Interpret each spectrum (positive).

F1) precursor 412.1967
271.133,"33" C17H19O3+
299.128,"35" C18H19O4+
317.139,"41" C18H21O5+ (C2H9NO3 lost)
331.154,"49" C19H23O5+ (CH7NO3 lost)
345.134,"34" C19H21O6+ (CH9NO2 lost)
349.165,"34" C19H25O6+ (CH5NO2 lost)
359.149,"44" C20H23O6+ (2 H2O + NH3 lost)
363.145,"37" C19H23O7+ (CH7NO lost)
377.160,"100" C20H25O7+ (H2O + NH3 lost)
395.170,"58" C20H27O8+ (NH3 lost)
Interpretation: Likely formula C20H26O8 ([M+NH4]+, ion C20H30NO8+). tR 5.8 min.

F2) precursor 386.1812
245.117,"41" C15H17O3+
273.112,"47" C16H17O4+
291.123,"61" C16H19O5+ (C2H9NO3 lost)
305.139,"49" C17H21O5+ (CH7NO3 lost)
319.118,"53" C17H19O6+ (CH9NO2 lost)
323.149,"46" C17H23O6+ (CH5NO2 lost)
333.133,"42" C18H21O6+ (2 H2O + NH3 lost)
337.129,"62" C17H21O7+ (CH7NO lost)
351.144,"100" C18H23O7+ (H2O + NH3 lost)
369.154,"58" C18H25O8+ (NH3 lost)
Interpretation: Likely formula C18H24O8 ([M+NH4]+, ion C18H28NO8+). tR 5.9 min.

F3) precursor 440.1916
327.123,"50" C19H19O5+
345.134,"61" C19H21O6+ (C2H9NO3 lost)
359.149,"55" C20H23O6+ (CH7NO3 lost)
373.128,"48" C20H21O7+ (CH9NO2 lost)
377.160,"49" C20H25O7+ (CH5NO2 lost)
387.143,"50"
391.138,"58" C20H23O8+ (CH7NO lost)
405.154,"100" C21H25O8+ (H2O + NH3 lost)
405.194,"48"
423.163,"71"
Interpretation: Likely formula C21H26O9 ([M+NH4]+, ion C21H30NO9+). tR 5.9 min.

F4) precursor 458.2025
285.112,"61"
331.118,"51" C18H19O6+
345.133,"75" C19H21O6+
363.144,"78" C19H23O7+ (C2H9NO3 lost)
373.128,"50" C20H21O7+ (CH11NO3 lost)
377.160,"51" C20H25O7+ (CH7NO3 lost)
391.139,"87" C20H23O8+ (CH9NO2 lost)
405.150,"62"
409.151,"71"
423.165,"100" C21H27O9+ (H2O + NH3 lost)
Interpretation: Likely formula C21H28O10 ([M+NH4]+, ion C21H32NO10+). tR 5.9 min.

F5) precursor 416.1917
243.102,"50"
261.112,"49"
303.123,"77" C17H19O5+
321.133,"75" C17H21O6+ (C2H9NO3 lost)
331.118,"54" C18H19O6+ (CH11NO3 lost)
335.149,"55" C18H23O6+ (CH7NO3 lost)
349.128,"74" C18H21O7+ (CH9NO2 lost)
363.144,"53" C19H23O7+ (2 H2O + NH3 lost)
367.139,"75" C18H23O8+ (CH7NO lost)
381.155,"100" C19H25O8+ (H2O + NH3 lost)
Interpretation: Likely formula C19H26O9 ([M+NH4]+, ion C19H30NO9+). tR 5.9 min.

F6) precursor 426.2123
136.039,"33"
225.999,"100"
331.118,"21" C18H19O6+ (C3H13NO2 lost)
331.155,"19" C19H23O5+ (C2H9NO3 lost)
345.170,"21" C20H25O5+ (CH7NO3 lost)
363.144,"19" C19H23O7+ (C2H9NO lost)
373.165,"26" C21H25O6+ (2 H2O + NH3 lost)
391.137,"25"
391.176,"40" C21H27O7+ (H2O + NH3 lost)
409.149,"22"
Interpretation: The ion is C21H32NO8+. tR 5.9 min.

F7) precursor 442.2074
117.055,"77" C5H9O3+
141.091,"80" C8H13O2+
301.143,"55" C18H21O4+
329.139,"74" C19H21O5+
347.149,"66" C19H23O6+ (C2H9NO3 lost)
361.165,"60" C20H25O6+ (CH7NO3 lost)
375.144,"76" C20H23O7+ (CH9NO2 lost)
389.159,"67" C21H25O7+ (2 H2O + NH3 lost)
393.155,"62" C20H25O8+ (CH7NO lost)
407.170,"100" C21H27O8+ (H2O + NH3 lost)
Interpretation: Likely formula C21H28O9 ([M+NH4]+, ion C21H32NO9+). tR 5.9 min.

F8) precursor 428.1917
87.044,"39" C4H7O2+
101.060,"98" C5H9O2+
113.060,"100" C6H9O2+
117.055,"84" C5H9O3+
131.070,"24" C6H11O3+
315.123,"25" C18H19O5+
333.133,"33" C18H21O6+ (C2H9NO3 lost)
361.128,"26" C19H21O7+ (CH9NO2 lost)
379.139,"28" C19H23O8+ (CH7NO lost)
393.154,"41" C20H25O8+ (H2O + NH3 lost)
Interpretation: Likely formula C20H26O9 ([M+NH4]+, ion C20H30NO9+). tR 5.9 min.

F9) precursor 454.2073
299.128,"42"
313.143,"45" C19H21O4+
341.138,"58" C20H21O5+
359.149,"57" C20H23O6+ (C2H9NO3 lost)
373.165,"51" C21H25O6+ (CH7NO3 lost)
387.145,"62" C21H23O7+ (CH9NO2 lost)
401.159,"59" C22H25O7+ (2 H2O + NH3 lost)
405.159,"57"
419.170,"100" C22H27O8+ (H2O + NH3 lost)
437.186,"64"
Interpretation: Likely formula C22H28O9 ([M+NH4]+, ion C22H32NO9+). tR 5.9 min.

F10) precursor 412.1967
85.065,"6" C5H9O+
87.044,"16" C4H7O2+
89.060,"8" C4H9O2+
117.055,"100" C5H9O3+
129.091,"11" C7H13O2+
133.086,"5" C6H13O3+
137.060,"5" C8H9O2+
161.081,"9" C7H13O4+
377.155,"7"
395.165,"5"
Interpretation: Likely formula C20H26O8 ([M+NH4]+, ion C20H30NO8+). tR 5.9 min.

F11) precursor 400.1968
190.159,"100" C13H20N+
259.133,"16" C16H19O3+
287.128,"23" C17H19O4+
305.139,"24" C17H21O5+ (C2H9NO3 lost)
319.154,"23" C18H23O5+ (CH7NO3 lost)
333.134,"23" C18H21O6+ (CH9NO2 lost)
347.149,"21" C19H23O6+ (2 H2O + NH3 lost)
351.144,"23" C18H23O7+ (CH7NO lost)
365.160,"43" C19H25O7+ (H2O + NH3 lost)
383.171,"22" C19H27O8+ (NH3 lost)
Interpretation: The ion is C19H30NO8+. tR 5.9 min.

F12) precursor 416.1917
243.102,"52"
275.128,"54" C16H19O4+
289.107,"57" C16H17O5+
303.123,"78" C17H19O5+
321.133,"84" C17H21O6+ (C2H9NO3 lost)
349.128,"89" C18H21O7+ (CH9NO2 lost)
353.160,"52" C18H25O7+ (CH5NO2 lost)
363.144,"52" C19H23O7+ (2 H2O + NH3 lost)
367.139,"71" C18H23O8+ (CH7NO lost)
381.154,"100" C19H25O8+ (H2O + NH3 lost)
Interpretation: Likely formula C19H26O9 ([M+NH4]+, ion C19H30NO9+). tR 6.0 min.

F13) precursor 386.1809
245.117,"46" C15H17O3+
273.112,"48" C16H17O4+
291.123,"63" C16H19O5+ (C2H9NO3 lost)
305.138,"49" C17H21O5+ (CH7NO3 lost)
319.118,"59" C17H19O6+ (CH9NO2 lost)
323.149,"50" C17H23O6+ (CH5NO2 lost)
333.133,"40" C18H21O6+ (2 H2O + NH3 lost)
337.128,"66" C17H21O7+ (CH7NO lost)
351.144,"100" C18H23O7+ (H2O + NH3 lost)
369.154,"58" C18H25O8+ (NH3 lost)
Interpretation: Likely formula C18H24O8 ([M+NH4]+, ion C18H28NO8+). tR 6.0 min.

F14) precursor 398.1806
101.060,"61" C5H9O2+
303.123,"60" C17H19O5+ (C2H9NO3 lost)
317.138,"51" C18H21O5+ (CH7NO3 lost)
331.118,"44" C18H19O6+ (CH9NO2 lost)
335.149,"50" C18H23O6+ (CH5NO2 lost)
345.170,"39"
349.128,"57" C18H21O7+ (CH7NO lost)
363.144,"100" C19H23O7+ (H2O + NH3 lost)
363.181,"51"
381.154,"75" C19H25O8+ (NH3 lost)
Interpretation: Likely formula C19H24O8 ([M+NH4]+, ion C19H28NO8+). tR 6.0 min.

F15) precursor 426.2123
99.044,"52" C5H7O2+
313.144,"53" C19H21O4+
331.154,"53" C19H23O5+ (C2H9NO3 lost)
345.170,"58" C20H25O5+ (CH7NO3 lost)
359.150,"58" C20H23O6+ (CH9NO2 lost)
373.165,"67" C21H25O6+ (2 H2O + NH3 lost)
391.137,"69"
391.176,"100" C21H27O7+ (H2O + NH3 lost)
409.149,"51"
409.187,"50" C21H29O8+ (NH3 lost)
Interpretation: Likely formula C21H28O8 ([M+NH4]+, ion C21H32NO8+). tR 6.0 min.

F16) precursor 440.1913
327.123,"54" C19H19O5+
345.133,"56" C19H21O6+ (C2H9NO3 lost)
359.149,"54" C20H23O6+ (CH7NO3 lost)
373.128,"62" C20H21O7+ (CH9NO2 lost)
387.142,"43"
387.182,"47"
391.137,"64"
405.154,"100" C21H25O8+ (H2O + NH3 lost)
405.194,"45"
423.162,"69"
Interpretation: Likely formula C21H26O9 ([M+NH4]+, ion C21H30NO9+). tR 6.0 min.

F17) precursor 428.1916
89.060,"20" C4H9O2+
129.091,"100" C7H13O2+
133.086,"12" C6H13O3+
141.091,"23" C8H13O2+
315.123,"10" C18H19O5+
333.134,"14" C18H21O6+ (C2H9NO3 lost)
361.128,"12" C19H21O7+ (CH9NO2 lost)
365.160,"11" C19H25O7+ (CH5NO2 lost)
379.140,"12" C19H23O8+ (CH7NO lost)
393.155,"17" C20H25O8+ (H2O + NH3 lost)
Interpretation: Likely formula C20H26O9 ([M+NH4]+, ion C20H30NO9+). tR 6.0 min.

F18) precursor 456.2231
89.060,"16" C4H9O2+
109.065,"15" C7H9O+
133.086,"17" C6H13O3+
137.060,"100" C8H9O2+
169.086,"31" C9H13O3+
201.112,"57" C10H17O4+
361.127,"13"
407.132,"12"
421.147,"15"
421.187,"13" C22H29O8+ (H2O + NH3 lost)
Interpretation: Likely formula C22H30O9 ([M+NH4]+, ion C22H34NO9+). tR 6.1 min.

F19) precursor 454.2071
313.144,"49" C19H21O4+
341.138,"54" C20H21O5+
359.149,"59" C20H23O6+ (C2H9NO3 lost)
373.165,"52" C21H25O6+ (CH7NO3 lost)
387.145,"56" C21H23O7+ (CH9NO2 lost)
391.179,"40"
401.156,"53"
405.159,"49"
419.170,"100" C22H27O8+ (H2O + NH3 lost)
437.188,"60"
Interpretation: The ion is C22H32NO9+. tR 6.1 min.

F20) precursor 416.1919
261.112,"50"
275.128,"48" C16H19O4+
289.107,"62" C16H17O5+
303.123,"74" C17H19O5+
321.134,"83" C17H21O6+ (C2H9NO3 lost)
335.149,"49" C18H23O6+ (CH7NO3 lost)
349.128,"84" C18H21O7+ (CH9NO2 lost)
363.144,"50" C19H23O7+ (2 H2O + NH3 lost)
367.139,"87" C18H23O8+ (CH7NO lost)
381.154,"100" C19H25O8+ (H2O + NH3 lost)
Interpretation: Likely formula C19H26O9 ([M+NH4]+, ion C19H30NO9+). tR 6.1 min.

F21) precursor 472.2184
87.044,"100" C4H7O2+
101.060,"100" C5H9O2+
117.055,"99" C5H9O3+
359.149,"75" C20H23O6+
377.160,"70" C20H25O7+ (C2H9NO3 lost)
387.144,"61" C21H23O7+ (CH11NO3 lost)
405.155,"96" C21H25O8+ (CH9NO2 lost)
419.169,"79"
423.172,"69"
437.187,"99"
Interpretation: The ion is C22H34NO10+. tR 6.1 min.

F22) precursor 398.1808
129.091,"100" C7H13O2+
303.123,"57" C17H19O5+ (C2H9NO3 lost)
317.138,"45" C18H21O5+ (CH7NO3 lost)
331.118,"43" C18H19O6+ (CH9NO2 lost)
335.149,"45" C18H23O6+ (CH5NO2 lost)
345.170,"39"
349.128,"53" C18H21O7+ (CH7NO lost)
363.144,"90" C19H23O7+ (H2O + NH3 lost)
363.181,"51"
381.154,"67" C19H25O8+ (NH3 lost)
Interpretation: Likely formula C19H24O8 ([M+NH4]+, ion C19H28NO8+). tR 6.1 min.

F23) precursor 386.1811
117.055,"45" C5H9O3+
245.118,"51" C15H17O3+
273.112,"50" C16H17O4+
291.123,"68" C16H19O5+ (C2H9NO3 lost)
305.139,"48" C17H21O5+ (CH7NO3 lost)
319.118,"64" C17H19O6+ (CH9NO2 lost)
323.149,"50" C17H23O6+ (CH5NO2 lost)
337.128,"73" C17H21O7+ (CH7NO lost)
351.144,"100" C18H23O7+ (H2O + NH3 lost)
369.154,"54" C18H25O8+ (NH3 lost)
Interpretation: Likely formula C18H24O8 ([M+NH4]+, ion C18H28NO8+). tR 6.1 min.

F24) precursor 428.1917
155.107,"100" C9H15O2+
273.112,"44"
315.123,"60" C18H19O5+
333.133,"70" C18H21O6+ (C2H9NO3 lost)
347.149,"48" C19H23O6+ (CH7NO3 lost)
361.128,"67" C19H21O7+ (CH9NO2 lost)
365.160,"49" C19H25O7+ (CH5NO2 lost)
379.139,"64" C19H23O8+ (CH7NO lost)
393.154,"90" C20H25O8+ (H2O + NH3 lost)
411.164,"49"
Interpretation: Likely formula C20H26O9 ([M+NH4]+, ion C20H30NO9+). tR 6.1 min.

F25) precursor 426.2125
313.144,"47" C19H21O4+
331.154,"49" C19H23O5+ (C2H9NO3 lost)
345.170,"50" C20H25O5+ (CH7NO3 lost)
359.149,"51" C20H23O6+ (CH9NO2 lost)
373.165,"57" C21H25O6+ (2 H2O + NH3 lost)
377.123,"42"
391.137,"53"
391.176,"100" C21H27O7+ (H2O + NH3 lost)
409.148,"46"
409.187,"55" C21H29O8+ (NH3 lost)
Interpretation: Likely formula C21H28O8 ([M+NH4]+, ion C21H32NO8+). tR 6.1 min.

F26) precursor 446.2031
210.149,"100" C12H20NO2+
273.112,"31"
319.118,"33" C17H19O6+
333.133,"32" C18H21O6+
351.144,"33" C18H23O7+ (C2H9NO3 lost)
369.238,"41"
379.139,"42" C19H23O8+ (CH9NO2 lost)
397.150,"34" C19H25O9+ (CH7NO lost)
401.266,"44"
411.165,"37" C20H27O9+ (H2O + NH3 lost)
Interpretation: The ion is C20H32NO10+. tR 6.1 min.

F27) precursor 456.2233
87.044,"18" C4H7O2+
117.055,"100" C5H9O3+
343.155,"16" C20H23O5+
361.128,"16" C19H21O7+ (C3H13NO2 lost)
361.166,"13" C20H25O6+ (C2H9NO3 lost)
389.161,"16"
403.178,"16"
407.134,"16"
421.148,"17"
421.188,"21"
Interpretation: Likely formula C22H30O9 ([M+NH4]+, ion C22H34NO9+). tR 6.2 min.

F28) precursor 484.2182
343.154,"44" C20H23O5+
371.149,"62" C21H23O6+
389.160,"64" C21H25O7+ (C2H9NO3 lost)
399.143,"45"
403.179,"56"
417.157,"77"
431.165,"59"
435.171,"59"
449.182,"100" C23H29O9+ (H2O + NH3 lost)
467.199,"44"
Interpretation: The ion is C23H34NO10+. tR 6.2 min.

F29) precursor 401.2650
100.112,"31" C6H14N+
111.044,"13" C6H7O2+
128.071,"11" C6H10NO2+
182.154,"26" C11H20NO+
210.149,"100" C12H20NO2+
228.160,"13" C12H22NO3+
242.175,"24" C13H24NO3+
337.212,"20" C18H29N2O4+ (C2H8O2 lost)
369.239,"26" C19H33N2O5+ (CH4O lost)
401.265,"14" precursor
Interpretation: Likely formula C20H36N2O6 ([M+H]+, ion C20H37N2O6+). Class: Fatty Acyls. tR 6.2 min.
Candidates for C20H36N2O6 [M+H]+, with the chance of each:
COC(=O)CCCCC(=O)NCCCCCCNC(=O)CCCCC(=O)OC 0.24
O=C(O)CCCCCC(=O)NCCCCCCNC(=O)CCCCCC(=O)O 0.03
other 0.73

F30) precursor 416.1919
243.102,"54"
261.112,"55"
275.128,"57" C16H19O4+
289.107,"67" C16H17O5+
303.123,"75" C17H19O5+
321.133,"96" C17H21O6+ (C2H9NO3 lost)
349.128,"98" C18H21O7+ (CH9NO2 lost)
353.160,"60" C18H25O7+ (CH5NO2 lost)
367.139,"86" C18H23O8+ (CH7NO lost)
381.154,"100" C19H25O8+ (H2O + NH3 lost)
Interpretation: Likely formula C19H26O9 ([M+NH4]+, ion C19H30NO9+). tR 6.2 min.

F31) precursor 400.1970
139.075,"50" C8H11O2+
259.133,"42" C16H19O3+
287.128,"51" C17H19O4+
305.139,"62" C17H21O5+ (C2H9NO3 lost)
319.154,"47" C18H23O5+ (CH7NO3 lost)
333.133,"60" C18H21O6+ (CH9NO2 lost)
347.149,"47" C19H23O6+ (2 H2O + NH3 lost)
351.144,"54" C18H23O7+ (CH7NO lost)
365.160,"100" C19H25O7+ (H2O + NH3 lost)
383.170,"47" C19H27O8+ (NH3 lost)
Interpretation: Likely formula C19H26O8 ([M+NH4]+, ion C19H30NO8+). tR 6.2 min.

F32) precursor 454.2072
313.144,"38" C19H21O4+
341.139,"46" C20H21O5+
359.149,"45" C20H23O6+ (C2H9NO3 lost)
373.165,"41" C21H25O6+ (CH7NO3 lost)
387.144,"52" C21H23O7+ (CH9NO2 lost)
391.178,"33"
401.159,"43" C22H25O7+ (2 H2O + NH3 lost)
405.158,"47"
419.170,"100" C22H27O8+ (H2O + NH3 lost)
437.185,"51"
Interpretation: Likely formula C22H28O9 ([M+NH4]+, ion C22H32NO9+). tR 6.2 min.

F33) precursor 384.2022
117.055,"100" C5H9O3+
117.091,"47" C6H13O2+
145.086,"30" C7H13O3+
161.081,"13" C7H13O4+
175.133,"17" C9H19O3+
303.160,"12" C18H23O4+ (CH7NO3 lost)
349.128,"12"
349.165,"22" C19H25O6+ (H2O + NH3 lost)
367.177,"13"
367.269,"13"
Interpretation: Likely formula C19H26O7 ([M+NH4]+, ion C19H30NO7+). tR 6.2 min.

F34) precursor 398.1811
117.055,"42" C5H9O3+
141.091,"100" C8H13O2+
303.123,"45" C17H19O5+ (C2H9NO3 lost)
331.118,"39" C18H19O6+ (CH9NO2 lost)
335.149,"44" C18H23O6+ (CH5NO2 lost)
345.170,"36"
349.128,"46" C18H21O7+ (CH7NO lost)
363.144,"75" C19H23O7+ (H2O + NH3 lost)
363.181,"48"
381.154,"60" C19H25O8+ (NH3 lost)
Interpretation: Likely formula C19H24O8 ([M+NH4]+, ion C19H28NO8+). tR 6.2 min.

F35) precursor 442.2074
170.154,"58" C10H20NO+
198.149,"83" C11H20NO2+
210.149,"80" C12H20NO2+
329.139,"70" C19H21O5+
347.149,"74" C19H23O6+ (C2H9NO3 lost)
361.165,"56" C20H25O6+ (CH7NO3 lost)
375.144,"85" C20H23O7+ (CH9NO2 lost)
389.158,"60"
393.155,"68" C20H25O8+ (CH7NO lost)
407.170,"100" C21H27O8+ (H2O + NH3 lost)
Interpretation: The ion is C21H32NO9+. tR 6.2 min.

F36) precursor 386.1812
231.102,"48"
245.118,"52" C15H17O3+
273.112,"50" C16H17O4+
291.123,"76" C16H19O5+ (C2H9NO3 lost)
305.139,"50" C17H21O5+ (CH7NO3 lost)
319.118,"66" C17H19O6+ (CH9NO2 lost)
323.149,"46" C17H23O6+ (CH5NO2 lost)
337.129,"73" C17H21O7+ (CH7NO lost)
351.144,"100" C18H23O7+ (H2O + NH3 lost)
369.155,"66" C18H25O8+ (NH3 lost)
Interpretation: Likely formula C18H24O8 ([M+NH4]+, ion C18H28NO8+). tR 6.2 min.

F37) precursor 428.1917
117.055,"100" C5H9O3+
131.070,"13" C6H11O3+
161.081,"10" C7H13O4+
315.123,"6" C18H19O5+
333.134,"7" C18H21O6+ (C2H9NO3 lost)
361.128,"6" C19H21O7+ (CH9NO2 lost)
379.139,"7" C19H23O8+ (CH7NO lost)
393.154,"8" C20H25O8+ (H2O + NH3 lost)
393.192,"5"
411.163,"5"
Interpretation: Likely formula C20H26O9 ([M+NH4]+, ion C20H30NO9+). tR 6.2 min.

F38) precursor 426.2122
313.143,"58" C19H21O4+
331.154,"64" C19H23O5+ (C2H9NO3 lost)
345.170,"60" C20H25O5+ (CH7NO3 lost)
359.150,"59" C20H23O6+ (CH9NO2 lost)
373.165,"61" C21H25O6+ (2 H2O + NH3 lost)
377.160,"46" C20H25O7+ (CH7NO lost)
391.137,"54"
391.176,"100" C21H27O7+ (H2O + NH3 lost)
409.148,"49"
409.187,"53" C21H29O8+ (NH3 lost)
Interpretation: Likely formula C21H28O8 ([M+NH4]+, ion C21H32NO8+). tR 6.2 min.

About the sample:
Source given for the study: Ocean Environmental Samples
MS platform: Q Exactive
Method: Q Exactive
Project: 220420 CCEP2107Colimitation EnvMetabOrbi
